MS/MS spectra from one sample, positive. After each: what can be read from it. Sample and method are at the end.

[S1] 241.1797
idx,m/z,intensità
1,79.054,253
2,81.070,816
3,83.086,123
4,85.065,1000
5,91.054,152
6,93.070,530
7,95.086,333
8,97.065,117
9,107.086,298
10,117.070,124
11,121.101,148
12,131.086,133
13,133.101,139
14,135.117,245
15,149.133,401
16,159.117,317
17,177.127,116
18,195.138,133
Composition C14H25O3+; not identified further. Retention 642 s.
Fragment ions: 195.138 C12H19O2+ (loss of C2H6O); 177.127 C12H17O+ (loss of C2H8O2); 159.117 C12H15+ (loss of C2H10O3); 149.133 C11H17+ (loss of C3H8O3); 135.117 C10H15+ (loss of C4H10O3); 131.086 C10H11+ (loss of C4H14O3); 121.101 C9H13+ (loss of C5H12O3); 117.070 C9H9+ (loss of C5H16O3); 107.086 C8H11+ (loss of C6H14O3); 97.065 C6H9O+ (loss of C8H16O2); 95.086 C7H11+ (loss of C7H14O3); 93.070 C7H9+ (loss of C7H16O3); 91.054 C7H7+ (loss of C7H18O3); 85.065 C5H9O+ (loss of C9H16O2); 83.086 C6H11+ (loss of C8H14O3); 81.070 C6H9+ (loss of C8H16O3); 79.054 C6H7+ (loss of C8H18O3)

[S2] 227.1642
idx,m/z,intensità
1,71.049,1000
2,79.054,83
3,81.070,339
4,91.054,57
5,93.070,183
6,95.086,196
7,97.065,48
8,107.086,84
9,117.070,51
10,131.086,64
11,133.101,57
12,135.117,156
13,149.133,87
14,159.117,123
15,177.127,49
Composition C13H23O3+; not identified further. Class: Fatty Acyls. Retention 642 s.
Fragment ions: 177.127 C12H17O+ (loss of CH6O2); 159.117 C12H15+ (loss of CH8O3); 149.133 C11H17+ (loss of C2H6O3); 135.117 C10H15+ (loss of C3H8O3); 133.101 C10H13+ (loss of C3H10O3); 131.086 C10H11+ (loss of C3H12O3); 117.070 C9H9+ (loss of C4H14O3); 107.086 C8H11+ (loss of C5H12O3); 97.065 C6H9O+ (loss of C7H14O2); 95.086 C7H11+ (loss of C6H12O3); 93.070 C7H9+ (loss of C6H14O3); 91.054 C7H7+ (loss of C6H16O3); 81.070 C6H9+ (loss of C7H14O3); 79.054 C6H7+ (loss of C7H16O3); 71.049 C4H7O+ (loss of C9H16O2)

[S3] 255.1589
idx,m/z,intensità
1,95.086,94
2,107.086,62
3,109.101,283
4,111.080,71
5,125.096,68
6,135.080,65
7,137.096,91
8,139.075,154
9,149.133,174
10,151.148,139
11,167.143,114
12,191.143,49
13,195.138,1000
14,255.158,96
Composition C14H23O4+; not identified further. Retention 643 s.
Fragment ions: 255.158 precursor; 195.138 C12H19O2+ (loss of C2H4O2); 191.143 C13H19O+ (loss of CH2O2 + H2O); 167.143 C11H19O+ (loss of C3H4O3); 151.148 C11H19+ (loss of C3H4O4); 149.133 C11H17+ (loss of C3H6O4); 139.075 C8H11O2+ (loss of C6H12O2); 137.096 C9H13O+ (loss of C5H10O3); 135.080 C9H11O+ (loss of C5H12O3); 125.096 C8H13O+ (loss of C6H10O3); 111.080 C7H11O+ (loss of C7H12O3); 109.101 C8H13+ (loss of C6H10O4); 107.086 C8H11+ (loss of C6H12O4); 95.086 C7H11+ (loss of C7H12O4)

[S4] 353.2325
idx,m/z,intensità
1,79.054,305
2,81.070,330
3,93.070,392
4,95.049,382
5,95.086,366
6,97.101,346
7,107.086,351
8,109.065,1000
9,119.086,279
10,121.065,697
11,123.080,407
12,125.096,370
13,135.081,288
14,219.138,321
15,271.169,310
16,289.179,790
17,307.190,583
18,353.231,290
Composition C20H33O5+; not identified further. Retention 645 s.
Fragment ions: 353.231 precursor; 307.190 C18H27O4+ (loss of C2H6O); 289.179 C18H25O3+ (loss of C2H8O2); 271.169 C18H23O2+ (loss of C2H10O3); 219.138 C14H19O2+ (loss of C6H14O3); 135.081 C9H11O+; 125.096 C8H13O+; 123.080 C8H11O+; 121.065 C8H9O+; 119.086 C9H11+; 109.065 C7H9O+; 107.086 C8H11+; 97.101 C7H13+; 95.086 C7H11+; 95.049 C6H7O+; 93.070 C7H9+; 81.070 C6H9+; 79.054 C6H7+

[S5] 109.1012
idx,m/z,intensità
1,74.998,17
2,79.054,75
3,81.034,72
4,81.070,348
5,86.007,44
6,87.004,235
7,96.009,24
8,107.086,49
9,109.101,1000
Composition C8H13+; not identified further. Retention 652 s.
Fragment ions: 109.101 precursor; 81.070 C6H9+ (loss of C2H4); 79.054 C6H7+ (loss of C2H6)

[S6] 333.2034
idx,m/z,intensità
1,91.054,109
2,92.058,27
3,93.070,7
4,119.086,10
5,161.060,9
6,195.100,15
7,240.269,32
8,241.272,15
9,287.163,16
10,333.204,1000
Likely formula C18H30O4 ([M+Na]+, ion C18H30NaO4+). Retention 653 s.
Fragment ions: 333.204 precursor; 287.163 C16H24NaO3+ (loss of C2H6O); 195.100 C9H16NaO3+ (loss of C9H14O); 161.060 C10H9O2+ (loss of C8H21NaO2); 119.086 C9H11+; 93.070 C7H9+; 91.054 C7H7+

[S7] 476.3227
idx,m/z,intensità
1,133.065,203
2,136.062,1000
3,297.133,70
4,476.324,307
Not annotated. Retention 654 s.

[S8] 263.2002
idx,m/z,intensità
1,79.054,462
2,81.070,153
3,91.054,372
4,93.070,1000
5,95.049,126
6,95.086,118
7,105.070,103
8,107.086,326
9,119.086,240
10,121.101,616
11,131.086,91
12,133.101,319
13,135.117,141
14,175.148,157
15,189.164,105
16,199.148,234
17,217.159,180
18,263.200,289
Composition C17H27O2+; not identified further. Retention 654 s.
Fragment ions: 263.200 precursor; 217.159 C15H21O+ (loss of C2H6O); 199.148 C15H19+ (loss of C2H8O2); 189.164 C14H21+ (loss of C3H6O2); 175.148 C13H19+ (loss of C4H8O2); 135.117 C10H15+ (loss of C7H12O2); 133.101 C10H13+ (loss of C7H14O2); 131.086 C10H11+ (loss of C7H16O2); 121.101 C9H13+ (loss of C8H14O2); 119.086 C9H11+ (loss of C8H16O2); 107.086 C8H11+ (loss of C9H16O2); 105.070 C8H9+ (loss of C9H18O2); 95.086 C7H11+ (loss of C10H16O2); 95.049 C6H7O+ (loss of C11H20O); 93.070 C7H9+ (loss of C10H18O2); 91.054 C7H7+ (loss of C10H20O2); 81.070 C6H9+ (loss of C11H18O2); 79.054 C6H7+ (loss of C11H20O2)

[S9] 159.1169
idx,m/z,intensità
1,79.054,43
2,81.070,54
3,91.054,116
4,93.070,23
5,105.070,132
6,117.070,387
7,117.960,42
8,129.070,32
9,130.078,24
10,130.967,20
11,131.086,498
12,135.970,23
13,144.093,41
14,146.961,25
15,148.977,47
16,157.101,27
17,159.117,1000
Composition C12H15+; not identified further. Retention 655 s.
Fragment ions: 159.117 precursor; 131.086 C10H11+ (loss of C2H4); 129.070 C10H9+ (loss of C2H6); 117.070 C9H9+ (loss of C3H6); 105.070 C8H9+ (loss of C4H6); 93.070 C7H9+ (loss of C5H6); 91.054 C7H7+ (loss of C5H8); 81.070 C6H9+ (loss of C6H6); 79.054 C6H7+ (loss of C6H8)

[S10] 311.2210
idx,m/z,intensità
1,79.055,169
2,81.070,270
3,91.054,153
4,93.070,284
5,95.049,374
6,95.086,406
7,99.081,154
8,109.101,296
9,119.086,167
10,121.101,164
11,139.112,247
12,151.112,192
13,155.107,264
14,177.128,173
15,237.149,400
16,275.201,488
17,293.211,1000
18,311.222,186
Composition C18H31O4+; not identified further. Retention 655 s.
Fragment ions: 311.222 precursor; 293.211 C18H29O3+ (loss of H2O); 275.201 C18H27O2+ (loss of 2 H2O); 237.149 C14H21O3+ (loss of C4H10O); 177.128 C12H17O+ (loss of C6H14O3); 155.107 C9H15O2+ (loss of C9H16O2); 151.112 C10H15O+ (loss of C8H16O3); 139.112 C9H15O+ (loss of C9H16O3); 121.101 C9H13+ (loss of C9H18O4); 119.086 C9H11+ (loss of C9H20O4); 109.101 C8H13+; 99.081 C6H11O+; 95.086 C7H11+; 95.049 C6H7O+; 93.070 C7H9+; 91.054 C7H7+; 81.070 C6H9+; 79.055 C6H7+

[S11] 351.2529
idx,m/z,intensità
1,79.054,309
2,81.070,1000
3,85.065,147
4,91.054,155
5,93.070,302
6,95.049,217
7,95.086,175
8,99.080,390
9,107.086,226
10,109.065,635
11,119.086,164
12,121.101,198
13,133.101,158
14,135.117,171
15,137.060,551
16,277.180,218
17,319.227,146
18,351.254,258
Likely formula C21H34O4 ([M+H]+, ion C21H35O4+). Retention 656 s.
Fragment ions: 351.254 precursor; 319.227 C20H31O3+ (loss of CH4O); 277.180 C17H25O3+ (loss of C4H10O); 137.060 C8H9O2+; 135.117 C10H15+; 133.101 C10H13+; 121.101 C9H13+; 119.086 C9H11+; 109.065 C7H9O+; 107.086 C8H11+; 99.080 C6H11O+; 95.086 C7H11+; 95.049 C6H7O+; 93.070 C7H9+; 91.054 C7H7+; 85.065 C5H9O+; 81.070 C6H9+; 79.054 C6H7+

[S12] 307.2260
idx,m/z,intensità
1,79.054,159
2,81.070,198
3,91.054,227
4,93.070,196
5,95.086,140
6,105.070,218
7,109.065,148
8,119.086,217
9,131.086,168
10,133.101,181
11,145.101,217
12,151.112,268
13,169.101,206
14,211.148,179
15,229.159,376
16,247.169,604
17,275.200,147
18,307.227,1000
Tentative composition C19H31O3+. Retention 656 s.
Fragment ions: 307.227 precursor; 275.200 C18H27O2+ (loss of CH4O); 247.169 C16H23O2+ (loss of C3H8O); 229.159 C16H21O+ (loss of C3H10O2); 211.148 C16H19+ (loss of C3H12O3); 151.112 C10H15O+ (loss of C9H16O2); 145.101 C11H13+ (loss of C8H18O3); 133.101 C10H13+ (loss of C9H18O3); 131.086 C10H11+ (loss of C9H20O3); 119.086 C9H11+ (loss of C10H20O3); 109.065 C7H9O+ (loss of C12H22O2); 105.070 C8H9+; 95.086 C7H11+; 93.070 C7H9+; 91.054 C7H7+; 81.070 C6H9+; 79.054 C6H7+

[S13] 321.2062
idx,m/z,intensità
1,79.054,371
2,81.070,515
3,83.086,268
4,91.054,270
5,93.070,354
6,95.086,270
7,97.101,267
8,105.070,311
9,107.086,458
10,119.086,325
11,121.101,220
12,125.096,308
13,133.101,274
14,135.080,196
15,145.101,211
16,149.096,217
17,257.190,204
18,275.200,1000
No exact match. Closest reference: FA 18:2;O3 ([M+H-2H2O]+ 293.2111), shifted by +27.9949 (+CO). Ion formula C19H29O4+. Retention 657 s.
Fragment ions: 275.200 C18H27O2+ (loss of CH2O2); 257.190 C18H25O+ (loss of CH2O2 + H2O); 149.096 C10H13O+ (loss of C9H16O3); 145.101 C11H13+ (loss of C8H16O4); 135.080 C9H11O+ (loss of C10H18O3); 133.101 C10H13+ (loss of C9H16O4); 125.096 C8H13O+ (loss of C11H16O3); 121.101 C9H13+; 119.086 C9H11+; 107.086 C8H11+; 105.070 C8H9+; 97.101 C7H13+; 95.086 C7H11+; 93.070 C7H9+; 91.054 C7H7+; 83.086 C6H11+; 81.070 C6H9+; 79.054 C6H7+

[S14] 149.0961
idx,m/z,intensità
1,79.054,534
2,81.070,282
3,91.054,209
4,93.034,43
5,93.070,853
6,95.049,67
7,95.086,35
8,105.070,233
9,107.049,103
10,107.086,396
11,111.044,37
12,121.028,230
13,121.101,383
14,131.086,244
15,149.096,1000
Composition C10H13O+; not identified further. Co-elutes with S13, which gives this ion as a fragment: possibly formed in the source. Retention 658 s.
Fragment ions: 149.096 precursor; 131.086 C10H11+ (loss of H2O); 121.101 C9H13+ (loss of CO); 107.086 C8H11+ (loss of C2H2O); 107.049 C7H7O+ (loss of C3H6); 105.070 C8H9+ (loss of C2H4O); 95.086 C7H11+ (loss of C3H2O); 95.049 C6H7O+ (loss of C4H6); 93.070 C7H9+ (loss of C3H4O); 93.034 C6H5O+ (loss of C4H8); 91.054 C7H7+ (loss of C3H6O); 81.070 C6H9+ (loss of C4H4O); 79.054 C6H7+ (loss of C4H6O)

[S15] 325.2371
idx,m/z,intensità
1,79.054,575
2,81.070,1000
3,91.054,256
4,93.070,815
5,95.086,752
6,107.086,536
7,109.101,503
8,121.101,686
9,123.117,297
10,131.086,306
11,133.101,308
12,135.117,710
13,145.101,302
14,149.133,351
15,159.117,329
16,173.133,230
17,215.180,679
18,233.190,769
Composition C19H33O4+; not identified further. Retention 660 s.
Fragment ions: 233.190 C16H25O+ (loss of C3H8O3); 215.180 C16H23+ (loss of C3H10O4); 173.133 C13H17+ (loss of C6H16O4); 159.117 C12H15+ (loss of C7H18O4); 149.133 C11H17+ (loss of C8H16O4); 145.101 C11H13+ (loss of C8H20O4); 135.117 C10H15+ (loss of C9H18O4); 133.101 C10H13+ (loss of C9H20O4); 131.086 C10H11+ (loss of C9H22O4); 123.117 C9H15+; 121.101 C9H13+; 109.101 C8H13+; 107.086 C8H11+; 95.086 C7H11+; 93.070 C7H9+; 91.054 C7H7+; 81.070 C6H9+; 79.054 C6H7+

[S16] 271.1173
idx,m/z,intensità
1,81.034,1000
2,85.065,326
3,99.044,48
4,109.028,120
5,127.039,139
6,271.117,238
Composition C13H19O6+; not identified further. Retention 660 s.
Fragment ions: 271.117 precursor; 127.039 C6H7O3+ (loss of C7H12O3); 109.028 C6H5O2+ (loss of C7H14O4); 99.044 C5H7O2+ (loss of C8H12O4); 85.065 C5H9O+ (loss of C8H10O5); 81.034 C5H5O+ (loss of C8H14O5)

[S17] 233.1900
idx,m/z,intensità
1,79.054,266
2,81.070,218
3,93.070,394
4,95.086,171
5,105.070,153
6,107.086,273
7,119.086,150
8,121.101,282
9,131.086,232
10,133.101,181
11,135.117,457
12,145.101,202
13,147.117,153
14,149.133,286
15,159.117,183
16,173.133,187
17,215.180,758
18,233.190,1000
Composition C16H25O+; not identified further. Retention 661 s.
Fragment ions: 233.190 precursor; 215.180 C16H23+ (loss of H2O); 173.133 C13H17+ (loss of C3H8O); 159.117 C12H15+ (loss of C4H10O); 149.133 C11H17+ (loss of C5H8O); 147.117 C11H15+ (loss of C5H10O); 145.101 C11H13+ (loss of C5H12O); 135.117 C10H15+ (loss of C6H10O); 133.101 C10H13+ (loss of C6H12O); 131.086 C10H11+ (loss of C6H14O); 121.101 C9H13+ (loss of C7H12O); 119.086 C9H11+ (loss of C7H14O); 107.086 C8H11+ (loss of C8H14O); 105.070 C8H9+ (loss of C8H16O); 95.086 C7H11+ (loss of C9H14O); 93.070 C7H9+ (loss of C9H16O); 81.070 C6H9+ (loss of C10H16O); 79.054 C6H7+ (loss of C10H18O)

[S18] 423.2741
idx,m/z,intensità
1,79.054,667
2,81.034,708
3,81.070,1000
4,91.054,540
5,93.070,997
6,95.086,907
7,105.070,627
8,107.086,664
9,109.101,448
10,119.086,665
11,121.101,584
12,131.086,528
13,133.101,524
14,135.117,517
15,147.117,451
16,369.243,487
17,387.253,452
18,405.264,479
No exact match. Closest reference: Dihydrotestosterone, CC12CCC3C(CCC4CC(=O)CCC43C)C1CCC2O ([M+H]+ 291.2319), shifted by +132.0423 (+C5H8O4). Likely C24H38O6, observed as [M+H]+. Treat the relationship as a lead only. Retention 661 s.
Fragment ions: 405.264 C24H37O5+ (loss of H2O); 387.253 C24H35O4+ (loss of 2 H2O); 147.117 C11H15+; 135.117 C10H15+; 133.101 C10H13+; 131.086 C10H11+; 121.101 C9H13+; 119.086 C9H11+; 109.101 C8H13+; 107.086 C8H11+; 105.070 C8H9+; 95.086 C7H11+; 93.070 C7H9+; 91.054 C7H7+; 81.070 C6H9+; 79.054 C6H7+

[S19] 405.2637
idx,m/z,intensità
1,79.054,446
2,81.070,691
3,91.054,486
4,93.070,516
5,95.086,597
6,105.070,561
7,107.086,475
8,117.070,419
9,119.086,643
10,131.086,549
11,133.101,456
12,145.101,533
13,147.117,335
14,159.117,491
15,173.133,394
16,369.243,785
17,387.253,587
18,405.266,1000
Level 3: related to the [M+H]+ ion of Bufalin, CC12CCC(O)CC1CCC1C2CCC2(C)C(c3ccc(=O)oc3)CCC12O, with +H2O (+18.0106 Da). That gives C24H37O5+. Suggests water added: a hydrated form, or a less dehydrated ion of the same compound. The scaffold is a hypothesis. Co-elutes with S18, which gives this ion as a fragment: possibly formed in the source. Retention 662 s.
Fragment ions: 405.266 precursor; 387.253 C24H35O4+ (loss of H2O); 369.243 C24H33O3+ (loss of 2 H2O); 173.133 C13H17+; 159.117 C12H15+; 147.117 C11H15+; 145.101 C11H13+; 133.101 C10H13+; 131.086 C10H11+; 119.086 C9H11+; 117.070 C9H9+; 107.086 C8H11+; 105.070 C8H9+; 95.086 C7H11+; 93.070 C7H9+; 91.054 C7H7+; 81.070 C6H9+; 79.054 C6H7+

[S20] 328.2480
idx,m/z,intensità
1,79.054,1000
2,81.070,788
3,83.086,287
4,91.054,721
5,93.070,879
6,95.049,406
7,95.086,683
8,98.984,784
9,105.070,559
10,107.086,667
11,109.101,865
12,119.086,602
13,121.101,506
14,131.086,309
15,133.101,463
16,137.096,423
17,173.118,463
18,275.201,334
Composition C18H34NO4+; not identified further. Retention 663 s.
Fragment ions: 275.201 C18H27O2+ (loss of 2 H2O + NH3); 173.118 C9H17O3+ (loss of C9H17NO); 137.096 C9H13O+ (loss of C9H21NO3); 133.101 C10H13+ (loss of C8H21NO4); 131.086 C10H11+ (loss of C8H23NO4); 121.101 C9H13+; 119.086 C9H11+; 109.101 C8H13+; 107.086 C8H11+; 105.070 C8H9+; 95.086 C7H11+; 95.049 C6H7O+; 93.070 C7H9+; 91.054 C7H7+; 83.086 C6H11+; 81.070 C6H9+; 79.054 C6H7+

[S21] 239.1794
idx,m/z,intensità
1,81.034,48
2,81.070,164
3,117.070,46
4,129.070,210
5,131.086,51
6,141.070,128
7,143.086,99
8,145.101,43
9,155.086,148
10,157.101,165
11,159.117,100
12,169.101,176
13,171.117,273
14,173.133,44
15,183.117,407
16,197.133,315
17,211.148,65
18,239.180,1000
Composition C18H23+; not identified further. Retention 663 s.
Fragment ions: 239.180 precursor; 211.148 C16H19+ (loss of C2H4); 197.133 C15H17+ (loss of C3H6); 183.117 C14H15+ (loss of C4H8); 173.133 C13H17+ (loss of C5H6); 171.117 C13H15+ (loss of C5H8); 169.101 C13H13+ (loss of C5H10); 159.117 C12H15+ (loss of C6H8); 157.101 C12H13+ (loss of C6H10); 155.086 C12H11+ (loss of C6H12); 145.101 C11H13+ (loss of C7H10); 143.086 C11H11+ (loss of C7H12); 141.070 C11H9+ (loss of C7H14); 131.086 C10H11+ (loss of C8H12); 129.070 C10H9+ (loss of C8H14); 117.070 C9H9+ (loss of C9H14); 81.070 C6H9+ (loss of C12H14)

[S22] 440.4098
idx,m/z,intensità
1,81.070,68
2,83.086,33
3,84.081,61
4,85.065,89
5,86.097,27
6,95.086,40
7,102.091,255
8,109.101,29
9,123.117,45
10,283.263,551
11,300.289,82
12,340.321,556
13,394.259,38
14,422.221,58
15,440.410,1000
Likely formula C27H53NO3 ([M+H]+, ion C27H54NO3+). Retention 663 s.
Possible structures for C27H53NO3 [M+H]+ (probability): CCCCCCCCCCCCCCCC(=O)OCCN1C(C)(C)CC(O)CC1(C)C (in silico) (0.20); none of these (0.80)
Fragment ions: 440.410 precursor; 340.321 C21H42NO2+ (loss of C6H12O); 300.289 C18H38NO2+ (loss of C9H16O); 283.263 C18H35O2+ (loss of C9H19NO); 123.117 C9H15+; 109.101 C8H13+; 102.091 C5H12NO+; 95.086 C7H11+; 86.097 C5H12N+; 85.065 C5H9O+; 84.081 C5H10N+; 83.086 C6H11+; 81.070 C6H9+

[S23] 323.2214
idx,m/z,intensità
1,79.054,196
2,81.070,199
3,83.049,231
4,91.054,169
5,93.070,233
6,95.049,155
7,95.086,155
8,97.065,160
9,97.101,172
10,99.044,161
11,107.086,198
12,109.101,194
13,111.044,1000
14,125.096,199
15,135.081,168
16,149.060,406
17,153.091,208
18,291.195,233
Composition C19H31O4+; not identified further. Retention 664 s.
Fragment ions: 291.195 C18H27O3+ (loss of CH4O); 153.091 C9H13O2+ (loss of C10H18O2); 149.060 C9H9O2+ (loss of C10H22O2); 135.081 C9H11O+ (loss of C10H20O3); 125.096 C8H13O+ (loss of C11H18O3); 111.044 C6H7O2+; 109.101 C8H13+; 107.086 C8H11+; 99.044 C5H7O2+; 97.101 C7H13+; 97.065 C6H9O+; 95.086 C7H11+; 95.049 C6H7O+; 93.070 C7H9+; 91.054 C7H7+; 83.049 C5H7O+; 81.070 C6H9+; 79.054 C6H7+

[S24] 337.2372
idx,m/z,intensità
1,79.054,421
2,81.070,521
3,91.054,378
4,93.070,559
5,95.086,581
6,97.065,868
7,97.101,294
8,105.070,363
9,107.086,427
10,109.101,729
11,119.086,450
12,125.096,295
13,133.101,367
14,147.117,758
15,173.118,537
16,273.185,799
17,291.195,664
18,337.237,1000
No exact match. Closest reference: FA 18:3;O2 ([M+H-H2O]+ 293.2111), shifted by +44.0262 (+C2H4O). That gives C20H33O4+. The formula is firmer than the structure. Retention 665 s.
Fragment ions: 337.237 precursor; 147.117 C11H15+ (loss of C9H18O4); 133.101 C10H13+; 125.096 C8H13O+; 119.086 C9H11+; 109.101 C8H13+; 107.086 C8H11+; 105.070 C8H9+; 97.101 C7H13+; 97.065 C6H9O+; 95.086 C7H11+; 93.070 C7H9+; 91.054 C7H7+; 81.070 C6H9+; 79.054 C6H7+

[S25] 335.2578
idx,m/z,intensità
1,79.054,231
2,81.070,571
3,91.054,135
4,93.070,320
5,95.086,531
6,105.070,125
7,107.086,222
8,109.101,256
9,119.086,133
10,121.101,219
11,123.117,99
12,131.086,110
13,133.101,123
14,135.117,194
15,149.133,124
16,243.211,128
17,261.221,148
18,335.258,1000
Composition C21H35O3+; not identified further. Retention 666 s.
Fragment ions: 335.258 precursor; 261.221 C18H29O+ (loss of C3H6O2); 243.211 C18H27+ (loss of C3H8O3); 149.133 C11H17+ (loss of C10H18O3); 135.117 C10H15+; 133.101 C10H13+; 131.086 C10H11+; 123.117 C9H15+; 121.101 C9H13+; 119.086 C9H11+; 109.101 C8H13+; 107.086 C8H11+; 105.070 C8H9+; 95.086 C7H11+; 93.070 C7H9+; 91.054 C7H7+; 81.070 C6H9+; 79.054 C6H7+

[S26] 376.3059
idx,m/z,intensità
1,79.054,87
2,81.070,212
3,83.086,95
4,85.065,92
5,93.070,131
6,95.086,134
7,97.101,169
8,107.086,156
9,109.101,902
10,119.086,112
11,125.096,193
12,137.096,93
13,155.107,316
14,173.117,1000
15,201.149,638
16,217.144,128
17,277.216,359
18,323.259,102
Likely formula C20H38O5 ([M+NH4]+, ion C20H42NO5+). Retention 668 s.
Fragment ions: 323.259 C20H35O3+ (loss of 2 H2O + NH3); 277.216 C18H29O2+ (loss of C2H13NO3); 217.144 C11H21O4+ (loss of C9H21NO); 201.149 C11H21O3+ (loss of C9H21NO2); 173.117 C9H17O3+; 155.107 C9H15O2+; 137.096 C9H13O+; 125.096 C8H13O+; 119.086 C9H11+; 109.101 C8H13+; 107.086 C8H11+; 97.101 C7H13+; 95.086 C7H11+; 93.070 C7H9+; 85.065 C5H9O+; 83.086 C6H11+; 81.070 C6H9+; 79.054 C6H7+

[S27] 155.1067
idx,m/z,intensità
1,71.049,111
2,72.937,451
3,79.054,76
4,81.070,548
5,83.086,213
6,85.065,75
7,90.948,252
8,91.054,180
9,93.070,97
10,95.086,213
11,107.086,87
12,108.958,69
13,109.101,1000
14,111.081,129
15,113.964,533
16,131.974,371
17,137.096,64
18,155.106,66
Likely formula C9H14O2 ([M+H]+, ion C9H15O2+). Retention 669 s.
Fragment ions: 155.106 precursor; 137.096 C9H13O+ (loss of H2O); 111.081 C7H11O+ (loss of C2H4O); 109.101 C8H13+ (loss of CH2O2); 107.086 C8H11+ (loss of CH4O2); 95.086 C7H11+ (loss of C2H4O2); 93.070 C7H9+ (loss of C2H6O2); 91.054 C7H7+ (loss of C2H8O2); 85.065 C5H9O+ (loss of C4H6O); 83.086 C6H11+ (loss of C3H4O2); 81.070 C6H9+ (loss of C3H6O2); 79.054 C6H7+ (loss of C3H8O2); 71.049 C4H7O+ (loss of C5H8O)

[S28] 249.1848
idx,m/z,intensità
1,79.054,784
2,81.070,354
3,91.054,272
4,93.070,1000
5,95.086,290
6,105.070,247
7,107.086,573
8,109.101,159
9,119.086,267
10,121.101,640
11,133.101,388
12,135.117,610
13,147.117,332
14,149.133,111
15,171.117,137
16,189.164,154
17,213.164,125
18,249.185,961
Composition C16H25O2+; not identified further. Retention 670 s.
Fragment ions: 249.185 precursor; 213.164 C16H21+ (loss of 2 H2O); 189.164 C14H21+ (loss of C2H4O2); 171.117 C13H15+ (loss of C3H10O2); 149.133 C11H17+ (loss of C5H8O2); 147.117 C11H15+ (loss of C5H10O2); 135.117 C10H15+ (loss of C6H10O2); 133.101 C10H13+ (loss of C6H12O2); 121.101 C9H13+ (loss of C7H12O2); 119.086 C9H11+ (loss of C7H14O2); 109.101 C8H13+ (loss of C8H12O2); 107.086 C8H11+ (loss of C8H14O2); 105.070 C8H9+ (loss of C8H16O2); 95.086 C7H11+ (loss of C9H14O2); 93.070 C7H9+ (loss of C9H16O2); 91.054 C7H7+ (loss of C9H18O2); 81.070 C6H9+ (loss of C10H16O2); 79.054 C6H7+ (loss of C10H18O2)

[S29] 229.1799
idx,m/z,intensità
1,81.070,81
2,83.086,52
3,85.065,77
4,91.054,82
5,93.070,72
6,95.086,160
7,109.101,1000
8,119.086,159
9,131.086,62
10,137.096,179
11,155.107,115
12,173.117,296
Likely formula C13H24O3 ([M+H]+, ion C13H25O3+). Class: Fatty Acyls. Retention 670 s.
Possible structures for C13H24O3 [M+H]+ (probability): butyl 9-oxononanoate, CCCCOC(=O)CCCCCCCC=O (0.15); butyl 8-oxononanoate, CCCCOC(=O)CCCCCCC(C)=O (0.05); none of these (0.80)
Fragment ions: 173.117 C9H17O3+ (loss of C4H8); 155.107 C9H15O2+ (loss of C4H10O); 131.086 C10H11+ (loss of C3H14O3); 119.086 C9H11+ (loss of C4H14O3); 109.101 C8H13+ (loss of C5H12O3); 95.086 C7H11+ (loss of C6H14O3); 93.070 C7H9+ (loss of C6H16O3); 91.054 C7H7+ (loss of C6H18O3); 85.065 C5H9O+ (loss of C8H16O2); 83.086 C6H11+ (loss of C7H14O3); 81.070 C6H9+ (loss of C7H16O3)

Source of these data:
Source: Solanum lycopersicum
Acquired on: Q Exactive
Time: 1 days post planting
Extract: methanol-water (1:1)
Material: Seedling
Method: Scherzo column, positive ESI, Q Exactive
Dataset: Tomato Endophyte Positive Mode
Tags: Tomato, Endophyte
